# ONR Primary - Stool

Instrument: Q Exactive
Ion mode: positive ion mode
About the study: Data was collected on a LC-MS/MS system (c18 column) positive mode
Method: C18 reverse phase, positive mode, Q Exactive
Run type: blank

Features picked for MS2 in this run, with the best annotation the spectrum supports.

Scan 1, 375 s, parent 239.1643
>10%: m/z 57.0704 [C4H9+]; 89.0598; 95.0855 [C7H11+]; 109.1014 [C8H13+]; 123.0803 [C8H11O+]; 123.1168 [C9H15+]; 135.1170 [C10H15+]; 137.0961 [C9H13O+]; 193.1586 [C13H21O+ loss of CH2O2]; 239.1638 [C14H23O3+ (precursor)]
Interpretation: Ion formula C14H23O3+; adduct and structure open.

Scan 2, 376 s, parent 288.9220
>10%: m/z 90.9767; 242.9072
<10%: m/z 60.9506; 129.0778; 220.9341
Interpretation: Unknown.

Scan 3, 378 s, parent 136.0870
>10%: m/z 71.0297; 95.0605 [C5H7N2+ loss of C2H3N]; 109.0759 [C6H9N2+ loss of HCN]; 136.0867 [C7H10N3+ (precursor)]
<10%: m/z 70.9422; 93.0702; 95.0859; 96.0685; 107.0857; 119.0599 [C7H7N2+ loss of NH3]
Interpretation: Ion formula C7H10N3+; adduct and structure open.

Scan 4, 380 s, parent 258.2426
>10%: m/z 57.0703 [C4H9+]; 58.0656 [C3H8N+]; 62.0604 [C2H8NO+]; 72.0447 [C3H6NO+]; 212.2369 [C14H30N+ loss of CH2O2]; 230.2478 [C14H32NO+ loss of CO]; 231.2512; 240.2320 [C15H30NO+ loss of H2O]; 258.2426 [C15H32NO2+ (precursor)]
<10%: m/z 71.0858 [C5H11+]
Interpretation: Likely formula C15H31NO2 ([M+H]+, ion C15H32NO2+). Likely class: Carboxylic acids and derivatives.
Structure candidates for C15H31NO2 [M+H]+, most likely first: CCCCCCCCCCCCN(C=O)CCO (in silico): 0.20 | other: 0.80

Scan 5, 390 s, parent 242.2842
>10%: m/z 57.0705 [C4H9+]; 71.0860 [C5H11+]; 85.1015 [C6H13+]; 242.2841 [C16H36N+ (precursor)]
<10%: m/z 180.1063; 219.1948
Interpretation: Ion formula C16H36N+; adduct and structure open.

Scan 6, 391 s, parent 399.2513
>10%: m/z 55.0548 [C4H7+]; 57.0704 [C4H9+ (piece *CCCC)]; 83.0856 [C6H11+]; 101.0963 [C6H13O+ (piece *CCOCCCC)]; 199.0732 [C6H16O5P+]; 299.1597; 380.3163
<10%: m/z 80.9481; 98.9839 [H4O4P+]; 385.4228
Interpretation: [M+H]+ of C18H39O7P: Tri(butoxyethyl)phosphate, CCCCOCCOP(=O)(OCCOCCCC)OCCOCCCC. Likely class: Organic phosphoric acids and derivatives.
Structure candidates for C18H39O7P [M+H]+, most likely first: Tri(butoxyethyl)phosphate, CCCCOCCOP(=O)(OCCOCCCC)OCCOCCCC: 0.94 | other: 0.06

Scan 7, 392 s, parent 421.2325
>10%: m/z 146.9818 [C2H5NaO4P+]; 221.0545 [C6H15NaO5P+]; 321.1441 [C12H27NaO6P+]; 421.2328 [C18H39NaO7P+ (precursor)]
<10%: m/z 203.0447 [C6H13NaO4P+]; 289.9494; 320.9888; 336.0903; 400.4037; 407.8614
Interpretation: Likely formula C18H39O7P ([M+Na]+, ion C18H39NaO7P+). Likely class: Organic phosphoric acids and derivatives.
Structure candidates for C18H39O7P [M+Na]+, most likely first: Tri(butoxyethyl)phosphate, CCCCOCCOP(=O)(OCCOCCCC)OCCOCCCC: 0.17 | other: 0.83

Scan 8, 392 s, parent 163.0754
>10%: m/z 100.0243; 105.0335 [C7H5O+ loss of C3H6O]; 163.0757 [C10H11O2+ (precursor)]
<10%: m/z 106.0367; 113.9636; 118.0350
Interpretation: Ion formula C10H11O2+; adduct and structure open.
Structure candidates, most likely first: Benzoylacetone, CC(=O)CC(=O)c1ccccc1 as [M+H]+: 0.30 | Allyl benzoate, C=CCOC(=O)c1ccccc1 as [M+H]+: 0.07 | 3-hydroxypropyl benzoate, O=C(OCCCO)c1ccccc1 as [M+H-H2O]+: 0.05 | 2-hydroxypropyl benzoate, CC(O)COC(=O)c1ccccc1 as [M+H-H2O]+: 0.04 | other: 0.54

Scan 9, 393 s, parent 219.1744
>10%: m/z 57.0703 [C4H9+]; 219.1746 [C15H23O+ (precursor)]
<10%: m/z 135.1169 [C10H15+ loss of C5H8O]; 155.8589; 161.1322 [C12H17+ loss of C3H6O]; 163.1116 [C11H15O+ loss of C4H8]; 177.1271 [C12H17O+ loss of C3H6]; 203.1436 [C14H19O+ loss of CH4]
Interpretation: Ion formula C15H23O+; adduct and structure open.

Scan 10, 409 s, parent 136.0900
>10%: m/z 95.0605 [C5H7N2+ loss of C2H3N]; 109.0762 [C6H9N2+ loss of HCN]; 136.0869 [C7H10N3+ (precursor)]
<10%: m/z 79.0544 [C6H7+ loss of CH3N3]; 94.0650 [C6H8N+ loss of CH2N2]; 95.0857; 96.0681; 107.0856; 111.9681; 119.0606 [C7H7N2+ loss of NH3]
Interpretation: Ion formula C7H10N3+; adduct and structure open.

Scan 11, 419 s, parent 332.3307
>10%: m/z 58.0658 [C3H8N+]; 91.0542 [C7H7+]; 240.2672; 332.3307 [C23H42N+ (precursor)]
<10%: m/z 55.0107; 91.9602; 115.9645; 148.9445; 310.1433
Interpretation: [M]+ of C23H42N: Benzyl-dimethyl-tetradecylammonium, CCCCCCCCCCCCCC[N+](C)(C)Cc1ccccc1, or an isomer much like it. Likely class: Benzene and substituted derivatives.
Structure candidates for C23H42N [M]+, most likely first: Benzyl-dimethyl-tetradecylammonium, CCCCCCCCCCCCCC[N+](C)(C)Cc1ccccc1: 0.95 | other: 0.05

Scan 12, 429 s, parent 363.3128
>10%: m/z 57.0702 [C4H9+]; 71.0857 [C5H11+]; 89.0597; 133.0858
<10%: m/z 85.1012 [C6H13+]; 86.0427; 107.0704 [C4H11O3+]
Interpretation: Formula C20H42O5, ion [M+H]+. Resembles 3,6,9,12-Tetraoxatetracosan-1-ol (CCCCCCCCCCCCOCCOCCOCCOCCO) but not peak for peak; possibly an isomer. Branching and double-bond position are not determined by this spectrum.

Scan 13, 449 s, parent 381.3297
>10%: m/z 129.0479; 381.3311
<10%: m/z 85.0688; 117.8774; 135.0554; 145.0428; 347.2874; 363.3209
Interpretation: Not annotated.

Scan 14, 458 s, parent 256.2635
>10%: m/z 88.0758 [C4H10NO+]; 140.0681; 256.2634 [C16H34NO+ (precursor)]
<10%: m/z 57.0705 [C4H9+]; 71.0856 [C5H11+]; 74.0602 [C3H8NO+]; 78.9667; 102.0913 [C5H12NO+]; 198.2308; 228.7343
Interpretation: [M+H]+ of C16H33NO: Palmitamide, CCCCCCCCCCCCCCCC(N)=O, or an isomer much like it. Likely class: Fatty Acyls.
Structure candidates for C16H33NO [M+H]+, most likely first: Palmitamide, CCCCCCCCCCCCCCCC(N)=O: 0.91 | other: 0.09

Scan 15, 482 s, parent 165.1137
>10%: m/z 83.0606 [C4H7N2+ loss of C4H6N2]; 107.0604 [C6H7N2+ loss of C2H6N2]; 123.0917 [C7H11N2+ loss of CH2N2]; 124.0870 [C6H10N3+ loss of C2H3N]; 125.0821 [C5H9N4+ loss of C3H4]; 142.9671; 148.0869 [C8H10N3+ loss of NH3]; 165.1136 [C8H13N4+ (precursor)]
<10%: m/z 59.0610 [C2H7N2+]; 125.0709
Interpretation: Ion formula C8H13N4+; adduct and structure open.

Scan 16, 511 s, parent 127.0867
>10%: m/z 58.0656 [C3H8N+ loss of C3H3NO]; 59.0609 [C2H7N2+ loss of C4H4O]; 69.0339 [C4H5O+ loss of C2H6N2]; 85.0398 [C3H5N2O+ loss of C3H6]; 85.0762 [C4H9N2+ loss of C2H2O]; 86.0601 [C4H8NO+ loss of C2H3N]; 87.0189; 99.0916 [C5H11N2+ loss of CO]; 127.0869 [C6H11N2O+ (precursor)]
<10%: m/z 68.0498 [C4H6N+ loss of C2H5NO]
Interpretation: Ion formula C6H11N2O+; adduct and structure open.

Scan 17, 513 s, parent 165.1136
>10%: m/z 83.0605 [C4H7N2+ loss of C4H6N2]; 107.0605 [C6H7N2+ loss of C2H6N2]; 115.9641; 124.0870 [C6H10N3+ loss of C2H3N]; 125.0710; 125.0820 [C5H9N4+ loss of C3H4]; 142.9670; 148.0869 [C8H10N3+ loss of NH3]; 165.1137 [C8H13N4+ (precursor)]
<10%: m/z 123.0917 [C7H11N2+ loss of CH2N2]
Interpretation: Ion formula C8H13N4+; adduct and structure open.

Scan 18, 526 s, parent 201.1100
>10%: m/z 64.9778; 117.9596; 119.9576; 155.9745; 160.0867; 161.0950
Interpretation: Not annotated.

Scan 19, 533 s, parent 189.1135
>10%: m/z 148.0868 [C8H10N3+ loss of C2H3N]; 149.0234; 149.0828 [C7H9N4+ loss of C3H4]; 172.0874 [C10H10N3+ loss of NH3]; 189.1141 [C10H13N4+ (precursor)]
<10%: m/z 107.0607 [C6H7N2+ loss of C4H6N2]; 108.0558 [C5H6N3+ loss of C5H7N]; 147.0918 [C9H11N2+ loss of CH2N2]; 149.0711; 173.0830 [C9H9N4+ loss of CH4]
Interpretation: Ion formula C10H13N4+; adduct and structure open.

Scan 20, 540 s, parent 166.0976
>10%: m/z 83.0605 [C4H7N2+ loss of C4H5NO]; 115.9641; 124.0869 [C6H10N3+ loss of C2H2O]; 125.0710 [C6H9N2O+ loss of C2H3N]; 125.0821; 142.9669; 148.0868 [C8H10N3+ loss of H2O]; 166.0973 [C8H12N3O+ (precursor)]
<10%: m/z 84.0445 [C4H6NO+ loss of C4H6N2]; 149.0707 [C8H9N2O+ loss of NH3]
Interpretation: Likely formula C8H11N3O ([M+H]+, ion C8H12N3O+).

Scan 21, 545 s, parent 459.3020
>10%: m/z 57.0704 [C4H9+]; 235.0518 [C12H12O3P+]; 291.1142 [C16H20O3P+]; 347.1772 [C20H28O3P+]; 348.1809; 403.2410 [C24H36O3P+ loss of C4H8]
Interpretation: Likely formula C28H43O3P ([M+H]+, ion C28H44O3P+). Likely class: Benzene and substituted derivatives.
Structure candidates for C28H43O3P [M+H]+, most likely first: bis(2,4-ditert-butylphenyl) hydrogen phosphite, CC(C)(C)c1ccc(OP(O)Oc2ccc(C(C)(C)C)cc2C(C)(C)C)c(C(C)(C)C)c1: 0.49 | bis(3,5-ditert-butylphenyl) hydrogen phosphite, CC(C)(C)c1cc(OP(O)Oc2cc(C(C)(C)C)cc(C(C)(C)C)c2)cc(C(C)(C)C)c1: 0.03 | bis(3,4-ditert-butylphenyl) hydrogen phosphite, CC(C)(C)c1ccc(OP(O)Oc2ccc(C(C)(C)C)c(C(C)(C)C)c2)cc1C(C)(C)C: 0.03 | other: 0.45

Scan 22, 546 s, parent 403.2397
>10%: m/z 57.0703 [C4H9+]; 235.0517 [C12H12O3P+]; 291.1140 [C16H20O3P+]; 347.1772 [C20H28O3P+ loss of C4H8]
<10%: m/z 95.0493; 348.1803
Interpretation: Likely formula C24H35O3P ([M+H]+, ion C24H36O3P+). Likely class: Benzene and substituted derivatives.
Structure candidates for C24H35O3P [M+H]+, most likely first: CC(C)(C)c1ccc(OP(O)Oc2ccc(C(C)(C)C)cc2C(C)(C)C)cc1: 0.12 | CC(C)(C)c1ccc(OP(O)Oc2ccccc2C(C)(C)C)c(C(C)(C)C)c1: 0.09 | CCCCOP(Oc1ccc(C(C)(C)C)cc1)Oc1ccc(C(C)(C)C)cc1 (in silico): 0.04 | other: 0.75

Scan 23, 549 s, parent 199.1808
>10%: m/z 74.0967 [C4H12N+]; 91.0542 [C7H7+]; 100.0759 [C5H10NO+ loss of C6H13N]; 115.9641; 117.9595; 135.9703; 158.1542 [C9H20NO+ loss of C2H3N]; 199.1801 [C11H23N2O+ (precursor)]
<10%: m/z 76.9332; 92.0578
Interpretation: Ion formula C11H23N2O+; adduct and structure open. Likely class: Organic carbonic acids and derivatives.

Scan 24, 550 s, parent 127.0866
>10%: m/z 58.0656 [C3H8N+ loss of C3H3NO]; 59.0608 [C2H7N2+ loss of C4H4O]; 69.0338 [C4H5O+ loss of C2H6N2]; 85.0400 [C3H5N2O+ loss of C3H6]; 85.0762 [C4H9N2+ loss of C2H2O]; 86.0353; 86.0605 [C4H8NO+ loss of C2H3N]; 99.0919 [C5H11N2+ loss of CO]; 127.0868 [C6H11N2O+ (precursor)]
<10%: m/z 60.0450 [C2H6NO+ loss of C4H5N]
Interpretation: Likely formula C6H10N2O ([M+H]+, ion C6H11N2O+).
Structure candidates for C6H10N2O [M+H]+, most likely first: 2,4-dimethyl-4,5-dihydro-1H-pyrimidin-6-one, CC1=NC(C)CC(=O)N1: 0.27 | 2-methyl-1,4,5,6-tetrahydro-1,3-diazepin-7-one, CC1=NCCCC(=O)N1: 0.06 | other: 0.67

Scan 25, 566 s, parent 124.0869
>10%: m/z 124.0869 [C6H10N3+ (precursor)]
<10%: m/z 83.0605 [C4H7N2+ loss of C2H3N]; 84.0445; 84.0556 [C3H6N3+ loss of C3H4]; 107.0604 [C6H7N2+ loss of NH3]
Interpretation: Ion formula C6H10N3+; adduct and structure open.

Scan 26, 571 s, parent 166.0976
>10%: m/z 84.0445 [C4H6NO+ loss of C4H6N2]; 102.9561; 124.0870 [C6H10N3+ loss of C2H2O]; 125.0709 [C6H9N2O+ loss of C2H3N]; 125.0820; 125.9724; 142.9669; 148.0869 [C8H10N3+ loss of H2O]; 149.0713 [C8H9N2O+ loss of NH3]; 166.0974 [C8H12N3O+ (precursor)]
Interpretation: Ion formula C8H12N3O+; adduct and structure open.

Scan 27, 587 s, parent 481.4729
>10%: m/z 225.2324 [C14H29N2+]; 226.2165 [C14H28NO+]; 243.2430 [C14H31N2O+]; 281.2954 [C18H37N2+]; 282.2781 [C18H36NO+]; 299.3032
<10%: m/z 225.0752; 250.8194; 310.9188
Interpretation: Likely formula C30H60N2O2 ([M+H]+, ion C30H61N2O2+).
Structure candidates for C30H60N2O2 [M+H]+, most likely first: CCCCCCCCCCCCCCCC(=O)NCCNC(=O)CCCCCCCCCCC (in silico): 0.18 | other: 0.82

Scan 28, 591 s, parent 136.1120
>10%: m/z 136.1120 [C9H14N+ (precursor)]
<10%: m/z 54.0344 [C3H4N+ loss of C6H10]; 60.9565; 64.0963; 70.9423; 94.0648 [C6H8N+ loss of C3H6]; 95.0858 [C7H11+ loss of C2H3N]; 111.9683; 121.0885 [C8H11N+•]
Interpretation: Ion formula C9H14N+; adduct and structure open.

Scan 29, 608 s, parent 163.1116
>10%: m/z 105.0334 [C7H5O+ loss of C4H10]; 147.0804 [C10H11O+ loss of CH4]; 163.1117 [C11H15O+ (precursor)]
<10%: m/z 56.9108; 119.0491 [C8H7O+ loss of C3H8]; 122.0718
Interpretation: Likely formula C11H14O ([M+H]+, ion C11H15O+).
Structure candidates for C11H14O [M+H]+, most likely first: 4'-Isopropylacetophenone, CC(=O)c1ccc(C(C)C)cc1: 0.44 | 1-(4-propylphenyl)ethanone, CCCc1ccc(C(C)=O)cc1: 0.13 | other: 0.43

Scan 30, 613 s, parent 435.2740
>10%: m/z 57.0704 [C4H9+]; 71.0858 [C5H11+]; 193.0131 [C9H5O5+]; 305.1376 [C17H21O5+]
<10%: m/z 113.1322 [C8H17+]; 306.1407
Interpretation: Likely formula C25H38O6 ([M+H]+, ion C25H39O6+).
Structure candidates for C25H38O6 [M+H]+, most likely first: 2,5-bis(2-ethylhexoxycarbonyl)benzoic acid, CCCCC(CC)COC(=O)c1ccc(C(=O)OCC(CC)CCCC)c(C(=O)O)c1: 0.10 | 2,4-Di-(2-ethylhexyl) trimellitate, CCCCC(CC)COC(=O)c1ccc(C(=O)O)c(C(=O)OCC(CC)CCCC)c1: 0.06 | 3,4-bis(2-ethylhexoxycarbonyl)benzoic acid, CCCCC(CC)COC(=O)c1ccc(C(=O)O)cc1C(=O)OCC(CC)CCCC: 0.06 | 2,5-bis(octoxycarbonyl)benzoic acid, CCCCCCCCOC(=O)c1ccc(C(=O)OCCCCCCCC)c(C(=O)O)c1: 0.04 | other: 0.74

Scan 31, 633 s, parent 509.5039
>10%: m/z 226.2173 [C14H28NO+]; 253.2635 [C16H33N2+]; 254.2476 [C16H32NO+]; 271.2741 [C16H35N2O+]; 281.2942 [C18H37N2+]; 282.2791 [C18H36NO+]; 299.3042 [C18H39N2O+]; 310.3107 [C20H40NO+]
<10%: m/z 440.9277; 509.5049 [C32H65N2O2+ (precursor)]
Interpretation: Likely formula C32H64N2O2 ([M+H]+, ion C32H65N2O2+). Likely class: Fatty Acyls.
Structure candidates for C32H64N2O2 [M+H]+, most likely first: N-[2-(tetradecanoylamino)ethyl]hexadecanamide, CCCCCCCCCCCCCCCC(=O)NCCNC(=O)CCCCCCCCCCCCC: 0.50 | other: 0.50

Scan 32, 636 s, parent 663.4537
>10%: m/z 57.0704; 327.0777 [C18H16O4P+]; 383.1406 [C22H24O4P+]; 439.2031 [C26H32O4P+]; 495.2656 [C30H40O4P+]; 496.2692; 551.3281 [C34H48O4P+]; 607.3904 [C38H56O4P+ loss of C4H8]
<10%: m/z 440.2066; 552.3317
Interpretation: Formula C42H63O4P, ion [M+H]+. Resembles Tris(2,4-di-tert-butylphenyl)phosphate (CC(C)(C)c1ccc(OP(=O)(Oc2ccc(C(C)(C)C)cc2C(C)(C)C)Oc2ccc(C(C)(C)C)cc2C(C)(C)C)c(C(C)(C)C)c1) but not peak for peak; possibly an isomer.

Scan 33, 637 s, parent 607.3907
>10%: m/z 57.0704 [C4H9+]; 327.0774 [C18H16O4P+]; 383.1406 [C22H24O4P+]; 439.2040 [C26H32O4P+]; 440.2076; 495.2656 [C30H40O4P+]; 496.2675; 551.3306 [C34H48O4P+ loss of C4H8]
<10%: m/z 310.3082; 324.2879
Interpretation: Likely formula C38H55O4P ([M+H]+, ion C38H56O4P+). Likely class: Organic phosphoric acids and derivatives.
Structure candidates for C38H55O4P [M+H]+, most likely first: CC(C)(C)c1ccc(OP(=O)(Oc2ccc(C(C)(C)C)cc2C(C)(C)C)Oc2ccc(C(C)(C)C)cc2C(C)(C)C)cc1 (in silico): 0.15 | (2-tert-butylphenyl) bis(2,4-ditert-butylphenyl) phosphate, CC(C)(C)c1ccc(OP(=O)(Oc2ccccc2C(C)(C)C)Oc2ccc(C(C)(C)C)cc2C(C)(C)C)c(C(C)(C)C)c1: 0.14 | other: 0.71

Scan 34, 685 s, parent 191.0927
>10%: m/z 149.0826 [C7H9N4+ loss of C2H2O]; 191.0929 [C9H11N4O+ (precursor)]
<10%: m/z 125.1414; 148.0871 [C8H10N3+ loss of HNCO]; 150.0667 [C7H8N3O+ loss of C2H3N]; 150.1033
Interpretation: Ion formula C9H11N4O+; adduct and structure open.

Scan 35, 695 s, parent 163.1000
>10%: m/z 105.0335; 122.0714 [C6H8N3+ loss of C2H3N]; 163.0979 [C8H11N4+ (precursor)]
<10%: m/z 95.0600 [C5H7N2+ loss of C3H4N2]; 123.0795 [C6H9N3+•]; 136.0868 [C7H10N3+ loss of HCN]; 140.0815
Interpretation: Ion formula C8H11N4+; adduct and structure open.

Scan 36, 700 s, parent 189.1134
>10%: m/z 107.0604 [C6H7N2+ loss of C4H6N2]; 148.0868 [C8H10N3+ loss of C2H3N]; 149.0233; 165.9862; 172.0872 [C10H10N3+ loss of NH3]; 189.1144 [C10H13N4+ (precursor)]
<10%: m/z 62.9276; 149.0827 [C7H9N4+ loss of C3H4]; 151.9527; 173.0820 [C9H9N4+ loss of CH4]
Interpretation: Ion formula C10H13N4+; adduct and structure open. May be an in-source fragment.

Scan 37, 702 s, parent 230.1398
>10%: m/z 148.0869 [C8H10N3+ loss of C4H6N2]; 230.1412 [C12H16N5+ (precursor)]
<10%: m/z 107.0602 [C6H7N2+]; 149.0714; 172.0871 [C10H10N3+ loss of C2H6N2]; 188.0928 [C9H10N5+ loss of C3H6]; 188.1181 [C11H14N3+ loss of CH2N2]; 189.0769; 189.1148; 211.1257
Interpretation: Likely formula C12H15N5 ([M+H]+, ion C12H16N5+).
Structure candidates for C12H15N5 [M+H]+, most likely first: Cc1cc(Nc2cc(C)nc(C)n2)nc(C)n1: 0.32 | other: 0.68

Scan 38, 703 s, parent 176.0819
>10%: m/z 89.0597; 134.0711 [C7H8N3+ loss of C2H2O]; 135.0661; 148.0871 [C8H10N3+ loss of CO]; 176.0813 [C9H10N3O+ (precursor)]
<10%: m/z 93.0449 [C5H5N2+ loss of C4H5NO]; 135.0547 [C7H7N2O+ loss of C2H3N]; 135.0913; 136.0990; 158.0712 [C9H8N3+ loss of H2O]
Interpretation: Ion formula C9H10N3O+; adduct and structure open.
